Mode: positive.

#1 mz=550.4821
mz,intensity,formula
95.086,82,C7H11+
97.101,29,C7H13+
109.101,65,C8H13+
111.117,13,C8H15+
123.117,40,C9H15+
125.132,11,C9H17+
137.132,23,C10H17+
151.148,8,C11H19+
165.164,6,C12H21+
221.226,15,C16H29+
227.201,5,C14H27O2+
239.237,76,C16H31O+
270.242,7,C16H32NO2+
350.305,16,C22H40NO2+
373.772,3,
427.061,4,
430.267,3,
550.483,100,C34H64NO4+ (precursor)
-> Precursor ion composition C34H64NO4+; no structure assigned. tR 46.7 min.

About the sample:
Source: Mus musculus
Mass spectrometer: LTQ Orbitrap Velos Pro
Preparation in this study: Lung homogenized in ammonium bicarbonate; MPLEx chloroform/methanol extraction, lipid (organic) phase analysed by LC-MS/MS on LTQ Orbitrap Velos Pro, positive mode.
Treatment: mock inoculation (PBS)
Method: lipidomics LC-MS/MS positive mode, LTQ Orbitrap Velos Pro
Material: lung
Time: 7 days
Data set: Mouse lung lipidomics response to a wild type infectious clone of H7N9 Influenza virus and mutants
